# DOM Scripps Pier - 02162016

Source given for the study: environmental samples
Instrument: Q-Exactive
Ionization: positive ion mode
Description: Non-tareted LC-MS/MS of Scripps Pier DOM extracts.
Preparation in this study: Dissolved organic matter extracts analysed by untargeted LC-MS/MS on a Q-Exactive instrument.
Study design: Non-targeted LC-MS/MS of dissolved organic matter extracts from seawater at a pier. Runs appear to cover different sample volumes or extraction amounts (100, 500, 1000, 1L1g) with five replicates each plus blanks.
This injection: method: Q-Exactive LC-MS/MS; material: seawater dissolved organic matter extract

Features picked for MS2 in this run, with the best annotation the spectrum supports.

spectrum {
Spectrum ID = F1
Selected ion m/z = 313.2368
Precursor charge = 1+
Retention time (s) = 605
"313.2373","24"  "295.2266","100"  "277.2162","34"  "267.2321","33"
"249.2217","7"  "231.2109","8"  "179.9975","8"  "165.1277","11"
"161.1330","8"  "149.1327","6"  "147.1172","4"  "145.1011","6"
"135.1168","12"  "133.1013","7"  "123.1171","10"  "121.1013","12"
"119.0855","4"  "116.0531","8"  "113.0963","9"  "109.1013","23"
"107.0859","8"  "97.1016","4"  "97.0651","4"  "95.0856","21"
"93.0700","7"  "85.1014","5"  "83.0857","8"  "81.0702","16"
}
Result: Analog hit: FA 18:2;O | [M+H]+ | delta +15.9949 | +O. (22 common, 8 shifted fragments) Ion C18H33O4+, neutral C18H32O4. Treat the relationship as a lead only.
Assigned peaks: 81.0702: C6H9+ | 83.0857: C6H11+ | 93.0700: C7H9+ | 95.0856: C7H11+ | 97.0651: C6H9O+ | 97.1016: C7H13+ | 107.0859: C8H11+ | 109.1013: C8H13+ | 113.0963: C7H13O+ | 119.0855: C9H11+ | 121.1013: C9H13+ | 123.1171: C9H15+ | 133.1013: C10H13+ | 135.1168: C10H15+ | 145.1011: C11H13+ | 147.1172: C11H15+ | 149.1327: C11H17+ | 161.1330: C12H17+ | 165.1277: C11H17O+ | 249.2217: C17H29O+ (loss of CH2O2 + H2O) | 267.2321: C17H31O2+ (loss of CH2O2) | 277.2162: C18H29O2+ (loss of 2 H2O) | 295.2266: C18H31O3+ (loss of H2O) | 313.2373: C18H33O4+ (precursor)

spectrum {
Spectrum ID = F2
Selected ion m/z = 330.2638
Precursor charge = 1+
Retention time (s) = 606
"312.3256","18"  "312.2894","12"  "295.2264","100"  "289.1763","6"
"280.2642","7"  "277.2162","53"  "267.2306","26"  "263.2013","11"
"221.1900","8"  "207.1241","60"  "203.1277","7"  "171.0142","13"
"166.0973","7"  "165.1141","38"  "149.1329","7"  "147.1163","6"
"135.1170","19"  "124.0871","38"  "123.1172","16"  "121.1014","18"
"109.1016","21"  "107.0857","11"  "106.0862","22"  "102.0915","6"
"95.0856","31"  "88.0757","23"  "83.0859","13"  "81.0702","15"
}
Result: The ion is C18H36NO4+. Estimated probability 0.95.
Assigned peaks: 81.0702: C6H9+ | 83.0859: C6H11+ | 95.0856: C7H11+ | 107.0857: C8H11+ | 109.1016: C8H13+ | 121.1014: C9H13+ | 123.1172: C9H15+ | 135.1170: C10H15+ | 147.1163: C11H15+ | 149.1329: C11H17+ | 203.1277: C10H19O4+ | 221.1900: C15H25O+ | 263.2013: C17H27O2+ (loss of CH9NO2) | 277.2162: C18H29O2+ (loss of 2 H2O + NH3) | 295.2264: C18H31O3+ (loss of H2O + NH3)

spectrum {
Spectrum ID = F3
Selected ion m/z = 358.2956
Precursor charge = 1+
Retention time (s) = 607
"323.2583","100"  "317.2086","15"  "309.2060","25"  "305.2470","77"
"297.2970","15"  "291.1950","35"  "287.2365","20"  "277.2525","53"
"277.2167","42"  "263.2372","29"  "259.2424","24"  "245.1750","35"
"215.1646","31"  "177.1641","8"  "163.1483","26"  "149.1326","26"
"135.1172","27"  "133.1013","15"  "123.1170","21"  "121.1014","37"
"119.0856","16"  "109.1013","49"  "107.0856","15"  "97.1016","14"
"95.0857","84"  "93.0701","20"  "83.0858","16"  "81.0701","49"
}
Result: Likely formula C20H36O4 ([M+NH4]+, ion C20H40NO4+). Estimated probability 0.97.
Assigned peaks: 81.0701: C6H9+ | 83.0858: C6H11+ | 93.0701: C7H9+ | 95.0857: C7H11+ | 97.1016: C7H13+ | 107.0856: C8H11+ | 109.1013: C8H13+ | 119.0856: C9H11+ | 121.1014: C9H13+ | 123.1170: C9H15+ | 133.1013: C10H13+ | 135.1172: C10H15+ | 149.1326: C11H17+ | 163.1483: C12H19+ | 177.1641: C13H21+ | 215.1646: C12H23O3+ | 245.1750: C13H25O4+ | 259.2424: C19H31+ (loss of CH9NO4) | 263.2372: C18H31O+ (loss of C2H9NO3) | 277.2167: C18H29O2+ (loss of C2H11NO2) | 277.2525: C19H33O+ (loss of CH7NO3) | 287.2365: C20H31O+ (loss of H9NO3) | 305.2470: C20H33O2+ (loss of 2 H2O + NH3) | 323.2583: C20H35O3+ (loss of H2O + NH3)

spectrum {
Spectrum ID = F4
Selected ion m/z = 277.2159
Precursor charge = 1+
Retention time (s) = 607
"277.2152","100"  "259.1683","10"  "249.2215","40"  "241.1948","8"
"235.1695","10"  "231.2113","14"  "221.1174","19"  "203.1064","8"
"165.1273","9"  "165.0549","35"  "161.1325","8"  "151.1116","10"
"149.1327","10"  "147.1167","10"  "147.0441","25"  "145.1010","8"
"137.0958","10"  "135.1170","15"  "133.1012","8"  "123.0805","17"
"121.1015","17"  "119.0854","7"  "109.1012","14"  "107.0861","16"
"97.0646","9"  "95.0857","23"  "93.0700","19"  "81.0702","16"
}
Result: The ion is C18H29O2+. Estimated probability 0.90.
Assigned peaks: 81.0702: C6H9+ | 93.0700: C7H9+ | 95.0857: C7H11+ | 97.0646: C6H9O+ | 107.0861: C8H11+ | 109.1012: C8H13+ | 119.0854: C9H11+ | 121.1015: C9H13+ | 123.0805: C8H11O+ | 133.1012: C10H13+ | 135.1170: C10H15+ | 137.0958: C9H13O+ | 145.1010: C11H13+ | 147.1167: C11H15+ | 149.1327: C11H17+ | 151.1116: C10H15O+ | 161.1325: C12H17+ | 165.1273: C11H17O+ | 231.2113: C17H27+ (loss of CH2O2) | 235.1695: C15H23O2+ (loss of C3H6) | 241.1948: C18H25+ (loss of 2 H2O) | 249.2215: C17H29O+ (loss of CO) | 277.2152: C18H29O2+ (precursor)

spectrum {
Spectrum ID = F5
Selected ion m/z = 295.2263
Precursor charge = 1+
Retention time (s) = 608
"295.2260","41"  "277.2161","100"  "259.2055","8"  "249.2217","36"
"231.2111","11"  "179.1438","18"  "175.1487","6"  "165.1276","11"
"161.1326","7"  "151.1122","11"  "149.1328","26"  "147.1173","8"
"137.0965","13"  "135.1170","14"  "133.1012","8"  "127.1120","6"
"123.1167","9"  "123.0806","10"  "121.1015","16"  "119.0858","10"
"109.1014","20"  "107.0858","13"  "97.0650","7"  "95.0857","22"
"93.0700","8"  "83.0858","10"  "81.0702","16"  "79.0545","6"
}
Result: The ion is C18H31O3+. Estimated probability 1.00.
Assigned peaks: 79.0545: C6H7+ | 81.0702: C6H9+ | 83.0858: C6H11+ | 93.0700: C7H9+ | 95.0857: C7H11+ | 97.0650: C6H9O+ | 107.0858: C8H11+ | 109.1014: C8H13+ | 119.0858: C9H11+ | 121.1015: C9H13+ | 123.0806: C8H11O+ | 123.1167: C9H15+ | 127.1120: C8H15O+ | 133.1012: C10H13+ | 135.1170: C10H15+ | 137.0965: C9H13O+ | 147.1173: C11H15+ | 149.1328: C11H17+ | 151.1122: C10H15O+ | 161.1326: C12H17+ | 165.1276: C11H17O+ | 175.1487: C13H19+ | 179.1438: C12H19O+ | 231.2111: C17H27+ (loss of CH2O2 + H2O) | 249.2217: C17H29O+ (loss of CH2O2) | 259.2055: C18H27O+ (loss of 2 H2O) | 277.2161: C18H29O2+ (loss of H2O) | 295.2260: C18H31O3+ (precursor)

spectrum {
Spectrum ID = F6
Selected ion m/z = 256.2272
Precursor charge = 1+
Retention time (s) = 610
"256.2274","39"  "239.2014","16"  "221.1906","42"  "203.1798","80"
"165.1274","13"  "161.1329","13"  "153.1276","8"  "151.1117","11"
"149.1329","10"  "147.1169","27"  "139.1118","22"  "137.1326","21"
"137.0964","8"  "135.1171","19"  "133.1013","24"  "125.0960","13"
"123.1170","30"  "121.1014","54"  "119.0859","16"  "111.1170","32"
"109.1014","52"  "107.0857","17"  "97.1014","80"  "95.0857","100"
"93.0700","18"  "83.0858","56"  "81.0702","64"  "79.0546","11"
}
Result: The ion is C15H30NO2+. Estimated probability 0.99.
Assigned peaks: 79.0546: C6H7+ | 81.0702: C6H9+ | 83.0858: C6H11+ | 93.0700: C7H9+ | 95.0857: C7H11+ | 97.1014: C7H13+ | 107.0857: C8H11+ | 109.1014: C8H13+ | 111.1170: C8H15+ | 119.0859: C9H11+ | 121.1014: C9H13+ | 123.1170: C9H15+ | 125.0960: C8H13O+ | 133.1013: C10H13+ | 135.1171: C10H15+ | 137.0964: C9H13O+ | 137.1326: C10H17+ | 139.1118: C9H15O+ | 153.1276: C10H17O+ | 161.1329: C12H17+ (loss of C3H13NO2) | 203.1798: C15H23+ (loss of 2 H2O + NH3) | 221.1906: C15H25O+ (loss of H2O + NH3) | 239.2014: C15H27O2+ (loss of NH3) | 256.2274: C15H30NO2+ (precursor)

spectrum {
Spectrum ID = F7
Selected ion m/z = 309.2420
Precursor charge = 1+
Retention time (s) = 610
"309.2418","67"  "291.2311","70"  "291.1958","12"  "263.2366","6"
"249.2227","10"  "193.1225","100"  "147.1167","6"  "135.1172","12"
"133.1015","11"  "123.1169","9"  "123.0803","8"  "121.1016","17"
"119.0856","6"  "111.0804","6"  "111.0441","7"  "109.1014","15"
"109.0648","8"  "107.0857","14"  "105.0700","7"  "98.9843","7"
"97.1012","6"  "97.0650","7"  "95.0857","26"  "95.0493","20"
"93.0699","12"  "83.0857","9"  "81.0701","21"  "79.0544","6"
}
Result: The ion is C19H33O3+. Estimated probability 0.99.
Assigned peaks: 79.0544: C6H7+ | 81.0701: C6H9+ | 83.0857: C6H11+ | 93.0699: C7H9+ | 95.0493: C6H7O+ | 95.0857: C7H11+ | 97.0650: C6H9O+ | 97.1012: C7H13+ | 105.0700: C8H9+ | 107.0857: C8H11+ | 109.0648: C7H9O+ | 109.1014: C8H13+ | 111.0441: C6H7O2+ | 111.0804: C7H11O+ | 119.0856: C9H11+ | 121.1016: C9H13+ | 123.0803: C8H11O+ | 123.1169: C9H15+ | 133.1015: C10H13+ | 135.1172: C10H15+ | 147.1167: C11H15+ | 193.1225: C12H17O2+ | 249.2227: C17H29O+ (loss of C2H4O2) | 263.2366: C18H31O+ (loss of CH2O2) | 309.2418: C19H33O3+ (precursor)

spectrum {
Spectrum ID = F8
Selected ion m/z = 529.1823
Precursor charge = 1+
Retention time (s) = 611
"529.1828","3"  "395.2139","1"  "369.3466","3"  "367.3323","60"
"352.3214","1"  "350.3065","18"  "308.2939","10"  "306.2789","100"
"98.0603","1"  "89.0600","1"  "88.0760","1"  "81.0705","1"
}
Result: No annotation.

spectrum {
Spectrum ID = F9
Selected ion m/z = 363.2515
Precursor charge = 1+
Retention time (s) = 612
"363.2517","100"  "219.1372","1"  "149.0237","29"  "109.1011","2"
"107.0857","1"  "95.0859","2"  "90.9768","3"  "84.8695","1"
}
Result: Likely formula C22H34O4 ([M+H]+, ion C22H35O4+). Estimated probability 0.97.
Assigned peaks: 95.0859: C7H11+ | 107.0857: C8H11+ | 109.1011: C8H13+ | 149.0237: C8H5O3+ | 363.2517: C22H35O4+ (precursor)
Chance of each structure for C22H34O4 [M+H]+: Diheptyl phthalate, CCCCCCCOC(=O)c1ccccc1C(=O)OCCCCCCC (0.09) | 2-tetradecoxycarbonylbenzoic acid, CCCCCCCCCCCCCCOC(=O)c1ccccc1C(=O)O (0.05) | Diisoheptyl phthalate, CC(C)CCCCOC(=O)c1ccccc1C(=O)OCCCCC(C)C (0.04) | not listed (0.82)

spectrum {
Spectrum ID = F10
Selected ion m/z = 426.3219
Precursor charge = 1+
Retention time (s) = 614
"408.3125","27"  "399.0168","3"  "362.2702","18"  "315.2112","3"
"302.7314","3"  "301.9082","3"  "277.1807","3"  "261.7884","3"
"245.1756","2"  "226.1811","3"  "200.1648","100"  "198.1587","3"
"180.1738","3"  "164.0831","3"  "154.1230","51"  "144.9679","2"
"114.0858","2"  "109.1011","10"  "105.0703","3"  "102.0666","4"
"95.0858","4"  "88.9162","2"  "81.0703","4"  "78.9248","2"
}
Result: Likely formula C24H43NO5 ([M+H]+, ion C24H44NO5+). Estimated probability 0.88.
Assigned peaks: 109.1011: C8H13+ | 154.1230: C9H16NO+ | 200.1648: C11H22NO2+ | 362.2702: C22H36NO3+ (loss of C2H8O2) | 408.3125: C24H42NO4+ (loss of H2O)

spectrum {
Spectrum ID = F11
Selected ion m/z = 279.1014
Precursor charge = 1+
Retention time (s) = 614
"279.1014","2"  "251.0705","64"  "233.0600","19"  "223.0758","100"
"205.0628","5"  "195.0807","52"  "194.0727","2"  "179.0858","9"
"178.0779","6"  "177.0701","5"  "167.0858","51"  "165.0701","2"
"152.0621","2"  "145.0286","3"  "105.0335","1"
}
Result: The ion is C18H15O3+. Estimated probability 1.00.
Assigned peaks: 167.0858: C13H11+ | 177.0701: C14H9+ | 179.0858: C14H11+ | 195.0807: C14H11O+ (loss of C4H4O2) | 223.0758: C15H11O2+ (loss of C3H4O) | 233.0600: C16H9O2+ (loss of C2H6O) | 251.0705: C16H11O3+ (loss of C2H4) | 279.1014: C18H15O3+ (precursor)

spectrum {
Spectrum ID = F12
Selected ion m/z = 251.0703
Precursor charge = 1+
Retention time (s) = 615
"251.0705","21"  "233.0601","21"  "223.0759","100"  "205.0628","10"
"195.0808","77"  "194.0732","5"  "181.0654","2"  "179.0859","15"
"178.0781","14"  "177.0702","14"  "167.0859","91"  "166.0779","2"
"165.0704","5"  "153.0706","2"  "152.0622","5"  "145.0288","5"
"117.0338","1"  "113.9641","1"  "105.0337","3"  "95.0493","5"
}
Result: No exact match. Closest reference: 2',5'-dihydroxychalcone, O=C(C=Cc1ccccc1)c1cc(O)ccc1O ([M+H-H2O]+ 223.0754), shifted by +27.9949 (+CO). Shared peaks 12, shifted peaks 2. Ion formula C16H11O3+. The link is tentative. May be an in-source fragment of F11.
Assigned peaks: 105.0337: C7H5O+ | 117.0338: C8H5O+ | 145.0288: C9H5O2+ | 153.0706: C12H9+ (loss of C4H2O3) | 165.0704: C13H9+ (loss of C3H2O3) | 167.0859: C13H11+ (loss of C3O3) | 177.0702: C14H9+ (loss of C2H2O3) | 178.0781: C14H10+• | 179.0859: C14H11+ (loss of C2O3) | 181.0654: C13H9O+ (loss of C3H2O2) | 195.0808: C14H11O+ (loss of C2O2) | 223.0759: C15H11O2+ (loss of CO) | 251.0705: C16H11O3+ (precursor)

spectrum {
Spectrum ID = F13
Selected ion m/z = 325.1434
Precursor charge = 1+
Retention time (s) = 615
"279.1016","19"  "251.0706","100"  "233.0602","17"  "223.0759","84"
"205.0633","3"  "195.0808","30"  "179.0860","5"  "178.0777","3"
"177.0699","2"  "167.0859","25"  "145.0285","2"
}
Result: The ion is C20H21O4+. Estimated probability 1.00.
Assigned peaks: 167.0859: C13H11+ | 179.0860: C14H11+ | 195.0808: C14H11O+ | 223.0759: C15H11O2+ | 251.0706: C16H11O3+ (loss of C4H10O) | 279.1016: C18H15O3+ (loss of C2H6O)

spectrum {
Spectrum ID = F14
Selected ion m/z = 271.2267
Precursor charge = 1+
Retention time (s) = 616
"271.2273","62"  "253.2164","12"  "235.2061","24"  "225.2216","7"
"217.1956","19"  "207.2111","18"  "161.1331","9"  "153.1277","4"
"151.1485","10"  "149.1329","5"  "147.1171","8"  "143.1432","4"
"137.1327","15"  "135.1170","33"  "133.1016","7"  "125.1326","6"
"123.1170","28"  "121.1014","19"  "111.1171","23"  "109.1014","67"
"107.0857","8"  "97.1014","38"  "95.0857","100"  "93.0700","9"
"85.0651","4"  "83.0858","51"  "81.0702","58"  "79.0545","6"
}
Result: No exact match. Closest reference: 12-Hydroxy lauric acid, O=C(O)CCCCCCCCCCCO ([M+H]+ 217.1798), shifted by +54.0470 (+C4H6). (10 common, 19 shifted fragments) That gives C16H30O3 ([M+H]+). The formula is firmer than the structure.
Assigned peaks: 79.0545: C6H7+ | 81.0702: C6H9+ | 83.0858: C6H11+ | 85.0651: C5H9O+ | 93.0700: C7H9+ | 95.0857: C7H11+ | 97.1014: C7H13+ | 107.0857: C8H11+ | 109.1014: C8H13+ | 111.1171: C8H15+ | 121.1014: C9H13+ | 123.1170: C9H15+ | 125.1326: C9H17+ | 133.1016: C10H13+ | 135.1170: C10H15+ | 137.1327: C10H17+ | 147.1171: C11H15+ | 149.1329: C11H17+ | 151.1485: C11H19+ | 153.1277: C10H17O+ | 217.1956: C16H25+ (loss of 3 H2O) | 235.2061: C16H27O+ (loss of 2 H2O) | 253.2164: C16H29O2+ (loss of H2O) | 271.2273: C16H31O3+ (precursor)

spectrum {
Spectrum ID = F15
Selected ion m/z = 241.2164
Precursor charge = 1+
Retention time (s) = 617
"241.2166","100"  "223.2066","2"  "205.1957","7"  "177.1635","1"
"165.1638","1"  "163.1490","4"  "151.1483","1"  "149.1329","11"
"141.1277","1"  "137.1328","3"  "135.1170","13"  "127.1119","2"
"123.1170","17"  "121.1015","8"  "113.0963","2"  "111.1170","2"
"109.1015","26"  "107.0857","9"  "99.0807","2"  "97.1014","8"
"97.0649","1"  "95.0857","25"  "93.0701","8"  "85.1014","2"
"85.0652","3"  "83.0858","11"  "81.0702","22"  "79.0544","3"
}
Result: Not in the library, but it fragments like FA 20:2 offset by -68.0626 = -C5H8. 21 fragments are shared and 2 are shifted. Likely C15H28O2, observed as [M+H]+. The formula is firmer than the structure.
Assigned peaks: 79.0544: C6H7+ | 81.0702: C6H9+ | 83.0858: C6H11+ | 85.0652: C5H9O+ | 85.1014: C6H13+ | 93.0701: C7H9+ | 95.0857: C7H11+ | 97.0649: C6H9O+ | 97.1014: C7H13+ | 99.0807: C6H11O+ | 107.0857: C8H11+ | 109.1015: C8H13+ | 111.1170: C8H15+ | 121.1015: C9H13+ | 123.1170: C9H15+ | 137.1328: C10H17+ | 151.1483: C11H19+ (loss of C4H10O2) | 163.1490: C12H19+ (loss of C3H10O2) | 177.1635: C13H21+ (loss of C2H8O2) | 205.1957: C15H25+ (loss of 2 H2O) | 223.2066: C15H27O+ (loss of H2O) | 241.2166: C15H29O2+ (precursor)

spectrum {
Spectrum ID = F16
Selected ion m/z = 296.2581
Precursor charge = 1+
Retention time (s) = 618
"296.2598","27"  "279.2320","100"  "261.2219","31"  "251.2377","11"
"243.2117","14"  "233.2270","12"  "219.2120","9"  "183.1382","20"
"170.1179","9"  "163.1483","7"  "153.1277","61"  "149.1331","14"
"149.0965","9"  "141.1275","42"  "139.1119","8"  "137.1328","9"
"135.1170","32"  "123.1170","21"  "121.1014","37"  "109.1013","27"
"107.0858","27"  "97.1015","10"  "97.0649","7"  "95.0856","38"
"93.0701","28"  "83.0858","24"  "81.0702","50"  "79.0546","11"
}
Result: The ion is C18H34NO2+. Estimated probability 1.00.
Assigned peaks: 79.0546: C6H7+ | 81.0702: C6H9+ | 83.0858: C6H11+ | 93.0701: C7H9+ | 95.0856: C7H11+ | 97.0649: C6H9O+ | 97.1015: C7H13+ | 107.0858: C8H11+ | 109.1013: C8H13+ | 121.1014: C9H13+ | 123.1170: C9H15+ | 135.1170: C10H15+ | 137.1328: C10H17+ | 139.1119: C9H15O+ | 141.1275: C9H17O+ | 149.0965: C10H13O+ | 149.1331: C11H17+ | 153.1277: C10H17O+ | 163.1483: C12H19+ | 170.1179: C9H16NO2+ | 183.1382: C11H19O2+ | 219.2120: C16H27+ (loss of C2H7NO2) | 233.2270: C17H29+ (loss of CH5NO2) | 243.2117: C18H27+ (loss of 2 H2O + NH3) | 251.2377: C17H31O+ (loss of CH3NO) | 261.2219: C18H29O+ (loss of H2O + NH3) | 279.2320: C18H31O2+ (loss of NH3) | 296.2598: C18H34NO2+ (precursor)

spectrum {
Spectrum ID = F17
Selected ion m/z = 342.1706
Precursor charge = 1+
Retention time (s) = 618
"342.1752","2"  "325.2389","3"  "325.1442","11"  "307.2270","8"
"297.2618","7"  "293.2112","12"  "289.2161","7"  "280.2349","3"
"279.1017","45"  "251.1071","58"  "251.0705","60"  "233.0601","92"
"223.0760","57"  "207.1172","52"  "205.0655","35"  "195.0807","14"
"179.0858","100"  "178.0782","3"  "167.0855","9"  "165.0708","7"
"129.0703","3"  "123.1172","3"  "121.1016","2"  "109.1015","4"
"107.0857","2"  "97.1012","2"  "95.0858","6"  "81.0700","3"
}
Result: Likely formula C20H20O4 ([M+NH4]+, ion C20H24NO4+). Estimated probability 0.97.
Assigned peaks: 95.0858: C7H11+ | 165.0708: C13H9+ | 167.0855: C13H11+ | 179.0858: C14H11+ | 195.0807: C14H11O+ | 207.1172: C16H15+ | 223.0760: C15H11O2+ | 251.1071: C17H15O2+ (loss of C3H9NO2) | 279.1017: C18H15O3+ (loss of C2H9NO) | 325.1442: C20H21O4+ (loss of NH3)
Chance of each structure for C20H20O4 [M+NH4]+: diethyl (E)-2,3-diphenylbut-2-enedioate, CCOC(=O)C(=C(C(=O)OCC)c1ccccc1)c1ccccc1 (0.50) | diethyl 9,10-dihydrophenanthrene-4,5-dicarboxylate, CCOC(=O)c1cccc2c1-c1c(cccc1C(=O)OCC)CC2 (0.03) | not listed (0.47)

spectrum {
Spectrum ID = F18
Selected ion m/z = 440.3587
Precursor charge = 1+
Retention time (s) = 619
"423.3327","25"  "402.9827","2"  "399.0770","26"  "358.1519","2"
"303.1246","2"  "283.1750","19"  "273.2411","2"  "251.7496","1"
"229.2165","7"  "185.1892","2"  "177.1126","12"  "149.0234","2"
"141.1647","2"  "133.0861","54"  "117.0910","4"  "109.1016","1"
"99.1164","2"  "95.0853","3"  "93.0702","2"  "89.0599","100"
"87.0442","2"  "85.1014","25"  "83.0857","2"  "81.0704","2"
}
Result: Likely formula C22H46O7 ([M+NH4]+, ion C22H50NO7+). Estimated probability 0.97.
Assigned peaks: 85.1014: C6H13+ | 89.0599: C4H9O2+ | 133.0861: C6H13O3+ | 177.1126: C8H17O4+ | 229.2165: C14H29O2+ | 283.1750: C12H27O7+ | 423.3327: C22H47O7+ (loss of NH3)
Chance of each structure for C22H46O7 [M+NH4]+: CCCCCCCCCCOCCOCCOCCOCCOCCOCCO (0.45) | CC(C)CCCCCCCOCCOCCOCCOCCOCCOCCO (0.06) | not listed (0.49)

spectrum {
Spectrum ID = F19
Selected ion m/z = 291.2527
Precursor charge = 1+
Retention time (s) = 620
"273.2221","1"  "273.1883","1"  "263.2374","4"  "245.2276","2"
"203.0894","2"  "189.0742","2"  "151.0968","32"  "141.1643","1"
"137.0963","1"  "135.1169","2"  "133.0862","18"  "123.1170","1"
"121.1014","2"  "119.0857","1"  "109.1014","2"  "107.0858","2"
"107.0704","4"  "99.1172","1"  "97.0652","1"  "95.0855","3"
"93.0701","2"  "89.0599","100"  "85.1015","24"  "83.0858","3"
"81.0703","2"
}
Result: Likely formula C16H34O4 ([M+H]+, ion C16H35O4+). Estimated probability 0.98.
Assigned peaks: 85.1015: C6H13+ | 151.0968: C6H15O4+
Chance of each structure for C16H34O4 [M+H]+: 2-[2-(2-decoxyethoxy)ethoxy]ethanol, CCCCCCCCCCOCCOCCOCCO (0.30) | 2-[2-[2-(8-methylnonoxy)ethoxy]ethoxy]ethanol, CC(C)CCCCCCCOCCOCCOCCO (0.16) | 2-[2-[2-(7-methylnonoxy)ethoxy]ethoxy]ethanol, CCC(C)CCCCCCOCCOCCOCCO (0.06) | 2-[2-[2-(3-methylnonoxy)ethoxy]ethoxy]ethanol, CCCCCCC(C)CCOCCOCCOCCO (0.06) | not listed (0.42)

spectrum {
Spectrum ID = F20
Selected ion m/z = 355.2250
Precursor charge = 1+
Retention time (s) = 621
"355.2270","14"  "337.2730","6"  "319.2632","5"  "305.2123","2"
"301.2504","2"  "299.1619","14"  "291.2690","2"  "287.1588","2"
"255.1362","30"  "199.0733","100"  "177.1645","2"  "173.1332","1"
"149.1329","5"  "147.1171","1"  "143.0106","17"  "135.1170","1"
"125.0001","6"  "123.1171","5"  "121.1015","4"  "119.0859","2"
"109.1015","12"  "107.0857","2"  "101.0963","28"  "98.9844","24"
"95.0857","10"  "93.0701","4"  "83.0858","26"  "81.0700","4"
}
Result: Likely formula C16H35O6P ([M+H]+, ion C16H36O6P+). Estimated probability 0.98.
Assigned peaks: 83.0858: C6H11+ | 95.0857: C7H11+ | 98.9844: H4O4P+ | 101.0963: C6H13O+ | 109.1015: C8H13+ | 121.1015: C9H13+ | 123.1171: C9H15+ | 125.0001: C2H6O4P+ | 143.0106: C2H8O5P+ | 149.1329: C11H17+ | 199.0733: C6H16O5P+ | 255.1362: C10H24O5P+ | 299.1619: C12H28O6P+ (loss of C4H8) | 355.2270: C16H36O6P+ (precursor)
Chance of each structure for C16H35O6P [M+H]+: CCCCOCCOP(=O)(OCCCC)OCCOCCCC (in silico) (0.22) | not listed (0.78)
